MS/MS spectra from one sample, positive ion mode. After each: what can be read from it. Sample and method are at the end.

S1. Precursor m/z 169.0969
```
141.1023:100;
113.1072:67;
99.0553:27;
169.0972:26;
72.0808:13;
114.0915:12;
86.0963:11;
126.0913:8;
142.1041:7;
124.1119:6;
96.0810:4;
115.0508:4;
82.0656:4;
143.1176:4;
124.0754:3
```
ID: Composition C8H13N2O2+; not identified further. Confidence 1.00. RT = 1.3 min.
Peak assignments: 72.0808 = C4H10N+ (loss of C4H3NO2); 86.0963 = C5H12N+ (loss of C3HNO2); 96.0810 = C6H10N+ (loss of C2H3NO2); 99.0553 = C4H7N2O+ (loss of C4H6O); 113.1072 = C6H13N2+ (loss of C2O2); 114.0915 = C6H12NO+ (loss of C2HNO); 126.0913 = C7H12NO+ (loss of HNCO); 141.1023 = C7H13N2O+ (loss of CO); 169.0972 = precursor
Possible structures for C8H12N2O2 [M+H]+ (probability): Cyclo-(dehydroAla-l-Val), C=C1NC(=O)C(C(C)C)NC1=O, p=35%; 3-(2-methylpropylidene)piperazine-2,5-dione, CC(C)C=C1NC(=O)CNC1=O, p=5%; Cyclo(-Ala-Pro), CC1N=C(O)C2CCCN2C1=O, p=3%; not listed, p=57%

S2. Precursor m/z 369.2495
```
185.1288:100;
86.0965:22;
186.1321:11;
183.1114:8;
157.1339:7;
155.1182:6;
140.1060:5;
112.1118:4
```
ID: Composition C18H33N4O4+; not identified further. Class: Carboxylic acids and derivatives. Confidence 0.99. RT = 2.6 min.
Peak assignments: 86.0965 = C5H12N+; 140.1060 = C8H14NO+; 155.1182 = C8H15N2O+; 157.1339 = C8H17N2O+; 185.1288 = C9H17N2O2+

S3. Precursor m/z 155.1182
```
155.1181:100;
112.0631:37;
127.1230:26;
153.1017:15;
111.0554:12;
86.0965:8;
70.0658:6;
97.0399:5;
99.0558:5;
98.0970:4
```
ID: Likely formula C8H14N2O ([M+H]+, ion C8H15N2O+). Confidence 0.97. RT = 3.5 min.
Peak assignments: 70.0658 = C4H8N+ (loss of C4H7NO); 86.0965 = C5H12N+ (loss of C3H3NO); 97.0399 = C4H5N2O+ (loss of C4H10); 98.0970 = C6H12N+ (loss of C2H3NO); 99.0558 = C4H7N2O+ (loss of C4H8); 111.0554 = C5H7N2O+ (loss of C3H8); 127.1230 = C7H15N2+ (loss of CO); 155.1181 = precursor
Possible structures for C8H14N2O [M+H]+ (probability): 2-butyl-1-methylimidazol-4-ol, CCCCc1nc(O)cn1C, p=19%; 1-methyl-2-(2-methylpropyl)imidazol-4-ol, CC(C)Cc1nc(O)cn1C, p=13%; 5-butyl-2-methyl-1H-imidazol-4-ol, CCCCc1[nH]c(C)nc1O, p=5%; not listed, p=63%

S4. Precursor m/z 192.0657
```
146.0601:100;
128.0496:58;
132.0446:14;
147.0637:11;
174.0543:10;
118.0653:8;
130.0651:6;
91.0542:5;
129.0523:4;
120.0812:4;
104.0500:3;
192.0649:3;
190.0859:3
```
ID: [M+H]+, C10H9NO3, O=C(O)CC1C(=O)Nc2ccccc21, (2-oxo-2,3-dihydro-1H-indol-3-yl)acetic acid [level 2] Alternative with the same formula: 2-oxo-1,2,3,4-tetrahydroquinoline-4-carboxylic acid (O=C1CC(C(=O)O)c2ccccc2N1). Class: Organoheterocyclic compounds > Indoles and derivatives. RT = 3.6 min.
Peak assignments: 91.0542 = C7H7+; 104.0500 = C7H6N+ (loss of C3H4O3); 118.0653 = C8H8N+ (loss of C2H2O3); 128.0496 = C9H6N+ (loss of CH2O2 + H2O); 132.0446 = C8H6NO+ (loss of C2H4O2); 146.0601 = C9H8NO+ (loss of CH2O2); 174.0543 = C10H8NO2+ (loss of H2O); 192.0649 = precursor

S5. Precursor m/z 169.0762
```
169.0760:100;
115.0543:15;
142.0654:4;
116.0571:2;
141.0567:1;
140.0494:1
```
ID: Likely formula C11H8N2 ([M+H]+, ion C11H9N2+). Confidence 0.99. RT = 3.7 min.
Peak assignments: 115.0543 = C9H7+ (loss of C2H2N2); 140.0494 = C10H6N+ (loss of CH3N); 142.0654 = C10H8N+ (loss of HCN); 169.0760 = precursor
Possible structures for C11H8N2 [M+H]+ (probability): Norharman, c1ccc2c(c1)[nH]c1cnccc12, p=18%; 5-Carboline, c1ccc2c(c1)[nH]c1ccncc12, p=6%; Carboline, c1ccc2c(c1)[nH]c1ncccc12, p=4%; not listed, p=72%

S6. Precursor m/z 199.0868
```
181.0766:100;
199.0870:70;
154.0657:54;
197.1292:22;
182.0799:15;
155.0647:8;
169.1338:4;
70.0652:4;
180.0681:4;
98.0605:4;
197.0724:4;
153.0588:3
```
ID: Likely formula C12H10N2O ([M+H]+, ion C12H11N2O+). Confidence 1.00. RT = 3.8 min.
Peak assignments: 154.0657 = C11H8N+ (loss of CH3NO); 181.0766 = C12H9N2+ (loss of H2O); 199.0870 = precursor
Possible structures for C12H10N2O [M+H]+ (probability): OCc1nccc2c1[nH]c1ccccc12, p=17%; 9H-pyrido[3,4-b]indol-3-ylmethanol, OCc1cc2c(cn1)[nH]c1ccccc12, p=6%; not listed, p=77%

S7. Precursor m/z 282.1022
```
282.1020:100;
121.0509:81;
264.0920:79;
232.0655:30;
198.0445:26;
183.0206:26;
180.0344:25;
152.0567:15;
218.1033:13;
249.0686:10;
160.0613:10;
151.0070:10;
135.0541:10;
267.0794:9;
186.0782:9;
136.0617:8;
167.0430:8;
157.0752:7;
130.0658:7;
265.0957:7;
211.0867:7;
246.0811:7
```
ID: Likely formula C11H15N5O2S ([M+H]+, ion C11H16N5O2S+). Class: Imidazopyrimidines. Confidence 0.95. RT = 3.8 min.
Peak assignments: 121.0509 = C5H5N4+; 130.0658 = C9H8N+; 135.0541 = C5H5N5+•; 136.0617 = C5H6N5+; 151.0070 = C5H3N4S+; 152.0567 = C5H6N5O+; 157.0752 = C10H9N2+; 160.0613 = C7H6N5+; 180.0344 = C6H6N5S+; 183.0206 = C5H5N5OS+•; 186.0782 = C9H8N5+ (loss of C2H8O2S); 198.0445 = C6H8N5OS+ (loss of C5H8O); 218.1033 = C10H12N5O+ (loss of CH4OS); 232.0655 = C10H10N5S+ (loss of CH6O2); 246.0811 = C11H12N5S+ (loss of 2 H2O); 249.0686 = C10H11N5OS+•; 264.0920 = C11H14N5OS+ (loss of H2O); 267.0794 = C10H13N5O2S+•; 282.1020 = precursor
Possible structures for C11H15N5O2S [M+H]+ (probability): CC(=CCNc1nc(S(C)=O)nc2nc[nH]c12)CO (in silico), p=22%; not listed, p=78%

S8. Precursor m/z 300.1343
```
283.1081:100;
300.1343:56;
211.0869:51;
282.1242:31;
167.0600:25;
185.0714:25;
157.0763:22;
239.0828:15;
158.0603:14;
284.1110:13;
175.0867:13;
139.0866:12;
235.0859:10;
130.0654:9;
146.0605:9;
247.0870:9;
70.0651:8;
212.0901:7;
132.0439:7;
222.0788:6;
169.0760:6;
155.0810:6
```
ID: Likely formula C16H17N3O3 ([M+H]+, ion C16H18N3O3+). Confidence 0.98. RT = 4.0 min.
Peak assignments: 70.0651 = C4H8N+; 130.0654 = C9H8N+; 132.0439 = C8H6NO+; 139.0866 = C7H11N2O+; 146.0605 = C9H8NO+; 155.0810 = C7H11N2O2+; 157.0763 = C10H9N2+; 158.0603 = C10H8NO+; 167.0600 = C11H7N2+; 169.0760 = C11H9N2+; 175.0867 = C10H11N2O+; 185.0714 = C11H9N2O+; 211.0869 = C13H11N2O+ (loss of C3H7NO2); 235.0859 = C15H11N2O+ (loss of CH7NO2); 247.0870 = C16H11N2O+ (loss of 2 H2O + NH3); 282.1242 = C16H16N3O2+ (loss of H2O); 283.1081 = C16H15N2O3+ (loss of NH3); 300.1343 = precursor
Possible structures for C16H17N3O3 [M+H]+ (probability): O=C1C2CC3(O)c4ccccc4NC3N2C(=O)C2CCCN12, p=49%; not listed, p=51%

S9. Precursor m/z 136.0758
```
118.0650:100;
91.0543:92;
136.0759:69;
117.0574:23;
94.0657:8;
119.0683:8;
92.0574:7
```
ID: Composition C8H10NO+; not identified further. Class: Organooxygen compounds. Confidence 1.00. RT = 4.8 min.
Peak assignments: 91.0543 = C7H7+ (loss of CH3NO); 94.0657 = C6H8N+ (loss of C2H2O); 117.0574 = C8H7N+•; 118.0650 = C8H8N+ (loss of H2O); 136.0759 = precursor

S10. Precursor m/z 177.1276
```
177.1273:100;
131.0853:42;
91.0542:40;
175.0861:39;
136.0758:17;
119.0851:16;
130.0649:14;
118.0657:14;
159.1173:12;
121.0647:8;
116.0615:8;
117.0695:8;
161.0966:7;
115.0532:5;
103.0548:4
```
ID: Likely formula C12H16O ([M+H]+, ion C12H17O+). Confidence 0.92. RT = 5.3 min.
Peak assignments: 91.0542 = C7H7+ (loss of C5H10O); 103.0548 = C8H7+ (loss of C4H10O); 115.0532 = C9H7+ (loss of C3H10O); 116.0615 = C9H8+•; 117.0695 = C9H9+ (loss of C3H8O); 119.0851 = C9H11+ (loss of C3H6O); 121.0647 = C8H9O+ (loss of C4H8); 131.0853 = C10H11+ (loss of C2H6O); 159.1173 = C12H15+ (loss of H2O); 161.0966 = C11H13O+ (loss of CH4); 177.1273 = precursor

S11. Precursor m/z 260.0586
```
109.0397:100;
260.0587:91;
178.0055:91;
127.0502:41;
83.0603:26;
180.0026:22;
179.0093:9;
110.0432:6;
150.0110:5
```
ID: Likely formula C13H10ClN3O ([M+H]+, ion C13H11ClN3O+). Confidence 0.98. RT = 5.6 min.
Peak assignments: 83.0603 = C4H7N2+; 109.0397 = C5H5N2O+; 150.0110 = C8H5ClN+; 178.0055 = C9H5ClNO+ (loss of C4H6N2); 260.0587 = precursor

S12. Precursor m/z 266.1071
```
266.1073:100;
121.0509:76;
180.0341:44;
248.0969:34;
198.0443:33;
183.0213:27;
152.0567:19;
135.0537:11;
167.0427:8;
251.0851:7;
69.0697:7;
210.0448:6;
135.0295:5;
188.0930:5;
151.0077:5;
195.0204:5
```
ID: Likely formula C11H15N5OS ([M+H]+, ion C11H16N5OS+). Class: Imidazopyrimidines. Confidence 0.97. RT = 5.6 min.
Peak assignments: 69.0697 = C5H9+; 121.0509 = C5H5N4+; 135.0295 = C5H3N4O+; 135.0537 = C5H5N5+•; 151.0077 = C5H3N4S+; 152.0567 = C5H6N5O+; 180.0341 = C6H6N5S+ (loss of C5H10O); 183.0213 = C5H5N5OS+•; 188.0930 = C9H10N5+ (loss of C2H6OS); 198.0443 = C6H8N5OS+ (loss of C5H8); 210.0448 = C7H8N5OS+ (loss of C4H8); 248.0969 = C11H14N5S+ (loss of H2O); 266.1073 = precursor
Possible structures for C11H15N5OS [M+H]+ (probability): CC(C)=CCNc1nc(S(C)=O)nc2nc[nH]c12 (in silico), p=21%; not listed, p=79%

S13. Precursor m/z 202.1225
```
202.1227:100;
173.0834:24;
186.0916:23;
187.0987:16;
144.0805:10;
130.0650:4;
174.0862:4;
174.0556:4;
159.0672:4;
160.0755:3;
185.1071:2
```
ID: Likely formula C13H15NO ([M+H]+, ion C13H16NO+). Class: Quinolines and derivatives. Confidence 0.98. RT = 5.7 min.
Peak assignments: 130.0650 = C9H8N+ (loss of C4H8O); 144.0805 = C10H10N+ (loss of C3H6O); 159.0672 = C10H9NO+•; 160.0755 = C10H10NO+ (loss of C3H6); 173.0834 = C11H11NO+•; 186.0916 = C12H12NO+ (loss of CH4); 187.0987 = C12H13NO+•; 202.1227 = precursor
Possible structures for C13H15NO [M+H]+ (probability): 3-methyl-2-propyl-1H-quinolin-4-one, CCCc1[nH]c2ccccc2c(=O)c1C (in silico), p=10%; 2,3-diethyl-1H-quinolin-4-one, CCc1[nH]c2ccccc2c(=O)c1CC, p=7%; 2-butan-2-yl-1H-quinolin-4-one, CCC(C)c1cc(=O)c2ccccc2[nH]1, p=5%; 4-methoxy-2-propylquinoline, CCCc1cc(OC)c2ccccc2n1, p=5%; not listed, p=73%

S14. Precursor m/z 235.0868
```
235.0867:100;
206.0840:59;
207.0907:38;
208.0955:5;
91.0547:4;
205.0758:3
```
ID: Likely formula C15H10N2O ([M+H]+, ion C15H11N2O+). Confidence 0.99. RT = 5.7 min.
Peak assignments: 91.0547 = C7H7+; 205.0758 = C14H9N2+ (loss of CH2O); 206.0840 = C14H10N2+•; 207.0907 = C14H11N2+ (loss of CO); 235.0867 = precursor

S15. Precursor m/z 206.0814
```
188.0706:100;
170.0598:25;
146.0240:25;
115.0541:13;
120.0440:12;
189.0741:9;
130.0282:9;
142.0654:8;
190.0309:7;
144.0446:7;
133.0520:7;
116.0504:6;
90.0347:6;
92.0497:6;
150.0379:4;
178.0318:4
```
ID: Likely formula C11H11NO3 ([M+H]+, ion C11H12NO3+). Confidence 0.91. RT = 5.9 min.
Peak assignments: 90.0347 = C6H4N+; 92.0497 = C6H6N+; 115.0541 = C9H7+ (loss of C2H5NO3); 116.0504 = C8H6N+ (loss of C3H6O3); 120.0440 = C7H6NO+ (loss of C4H6O2); 142.0654 = C10H8N+ (loss of CH2O2 + H2O); 144.0446 = C9H6NO+ (loss of C2H6O2); 170.0598 = C11H8NO+ (loss of 2 H2O); 188.0706 = C11H10NO2+ (loss of H2O)

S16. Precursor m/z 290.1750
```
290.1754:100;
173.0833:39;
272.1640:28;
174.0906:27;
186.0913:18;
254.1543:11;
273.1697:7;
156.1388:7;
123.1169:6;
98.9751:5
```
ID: Composition C17H24NO3+; not identified further. Class: Quinolines and derivatives. Confidence 1.00. RT = 5.9 min.
Peak assignments: 123.1169 = C9H15+; 156.1388 = C9H18NO+; 173.0833 = C11H11NO+•; 174.0906 = C11H12NO+; 186.0913 = C12H12NO+; 254.1543 = C17H20NO+ (loss of 2 H2O); 272.1640 = C17H22NO2+ (loss of H2O); 290.1754 = precursor

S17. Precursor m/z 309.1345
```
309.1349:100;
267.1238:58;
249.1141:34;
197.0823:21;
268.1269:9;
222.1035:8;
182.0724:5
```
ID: Formula C17H16N4O2 ([M+H]+), rings plus double bonds: 12. No structure assigned. RT = 6.0 min.
Peak assignments: 197.0823 = C11H9N4+; 249.1141 = C15H13N4+ (loss of C2H4O2); 267.1238 = C15H15N4O+ (loss of C2H2O); 309.1349 = precursor

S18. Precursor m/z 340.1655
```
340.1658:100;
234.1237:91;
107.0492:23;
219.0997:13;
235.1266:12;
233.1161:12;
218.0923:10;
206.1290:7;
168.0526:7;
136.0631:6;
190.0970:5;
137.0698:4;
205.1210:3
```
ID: Likely formula C19H21N3O3 ([M+H]+, ion C19H22N3O3+). Confidence 0.81. RT = 6.1 min.
Peak assignments: 107.0492 = C7H7O+; 190.0970 = C10H12N3O+; 206.1290 = C11H16N3O+; 218.0923 = C11H12N3O2+; 219.0997 = C11H13N3O2+•; 234.1237 = C12H16N3O2+; 340.1658 = precursor

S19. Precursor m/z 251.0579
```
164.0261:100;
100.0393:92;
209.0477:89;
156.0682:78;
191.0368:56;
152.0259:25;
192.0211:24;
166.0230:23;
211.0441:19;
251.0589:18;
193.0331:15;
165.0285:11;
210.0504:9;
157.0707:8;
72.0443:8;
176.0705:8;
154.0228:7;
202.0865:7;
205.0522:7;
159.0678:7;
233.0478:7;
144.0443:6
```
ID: Likely formula C12H11ClN2O2 ([M+H]+, ion C12H12ClN2O2+). Class: Indoles and derivatives. Confidence 0.99. RT = 6.1 min.
Peak assignments: 72.0443 = C3H6NO+; 100.0393 = C4H6NO2+; 144.0443 = C9H6NO+; 152.0259 = C8H7ClN+ (loss of C4H5NO2); 156.0682 = C10H8N2+•; 164.0261 = C9H7ClN+ (loss of C3H5NO2); 176.0705 = C10H10NO2+ (loss of C2H2ClN); 191.0368 = C10H8ClN2+ (loss of C2H4O2); 192.0211 = C10H7ClNO+ (loss of C2H5NO); 202.0865 = C12H12NO2+ (loss of ClN); 205.0522 = C11H10ClN2+ (loss of CH2O2); 209.0477 = C10H10ClN2O+ (loss of C2H2O); 233.0478 = C12H10ClN2O+ (loss of H2O); 251.0589 = precursor

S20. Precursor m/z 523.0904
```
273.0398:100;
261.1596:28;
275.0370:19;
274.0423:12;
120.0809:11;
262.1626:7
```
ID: Likely formula C12H11ClN2O2 ([2M+Na]+, ion C24H22Cl2N4NaO4+). Class: Indoles and derivatives. This ion alone may not settle the call. Confidence 0.92. RT = 6.1 min.
Peak assignments: 120.0809 = C8H10N+

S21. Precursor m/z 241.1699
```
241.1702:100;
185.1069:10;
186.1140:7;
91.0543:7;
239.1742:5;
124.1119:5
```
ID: Composition C16H21N2+; not identified further. Confidence 0.99. RT = 6.2 min.
Peak assignments: 91.0543 = C7H7+; 124.1119 = C8H14N+; 185.1069 = C12H13N2+ (loss of C4H8); 241.1702 = precursor

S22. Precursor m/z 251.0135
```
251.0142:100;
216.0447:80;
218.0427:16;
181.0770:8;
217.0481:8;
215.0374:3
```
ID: Likely formula C12H8Cl2N2 ([M+H]+, ion C12H9Cl2N2+). Confidence 0.97. RT = 6.6 min.
Peak assignments: 216.0447 = C12H9ClN2+•; 251.0142 = precursor

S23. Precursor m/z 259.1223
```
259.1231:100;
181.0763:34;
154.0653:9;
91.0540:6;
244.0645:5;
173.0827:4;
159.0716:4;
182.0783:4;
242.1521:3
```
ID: Likely formula C18H14N2 ([M+H]+, ion C18H15N2+). Confidence 0.97. RT = 6.6 min.
Peak assignments: 91.0540 = C7H7+; 154.0653 = C11H8N+; 181.0763 = C12H9N2+ (loss of C6H6); 259.1231 = precursor
Possible structures for C18H14N2 [M+H]+ (probability): 1-benzyl-9H-pyrido[3,4-b]indole, c1ccc(Cc2nccc3c2[nH]c2ccccc23)cc1, p=16%; Marinoquinoline C, c1ccc(Cc2nc3ccccc3c3cc[nH]c23)cc1, p=7%; not listed, p=77%

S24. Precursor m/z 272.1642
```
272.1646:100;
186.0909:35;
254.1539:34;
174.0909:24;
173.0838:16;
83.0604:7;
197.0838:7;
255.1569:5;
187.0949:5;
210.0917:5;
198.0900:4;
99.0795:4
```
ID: Likely formula C17H21NO2 ([M+H]+, ion C17H22NO2+). Confidence 0.93. RT = 6.7 min.
Peak assignments: 99.0795 = C6H11O+; 173.0838 = C11H11NO+•; 174.0909 = C11H12NO+ (loss of C6H10O); 186.0909 = C12H12NO+ (loss of C5H10O); 197.0838 = C13H11NO+•; 210.0917 = C14H12NO+ (loss of C3H10O); 254.1539 = C17H20NO+ (loss of H2O); 272.1646 = precursor

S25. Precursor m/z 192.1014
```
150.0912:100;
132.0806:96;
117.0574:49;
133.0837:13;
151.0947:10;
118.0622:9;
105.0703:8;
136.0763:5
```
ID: Composition C11H14NO2+; not identified further. Class: Pyridines and derivatives. Confidence 1.00. RT = 6.7 min.
Peak assignments: 105.0703 = C8H9+ (loss of C3H5NO2); 117.0574 = C8H7N+•; 132.0806 = C9H10N+ (loss of C2H4O2); 136.0763 = C8H10NO+ (loss of C3H4O); 150.0912 = C9H12NO+ (loss of C2H2O)

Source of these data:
Source: Burkholderia
Instrument: impact
Extract: ethyl acetate
Medium: LB
Time: 48 h
Dataset: Burkholderia trimethoprim LB
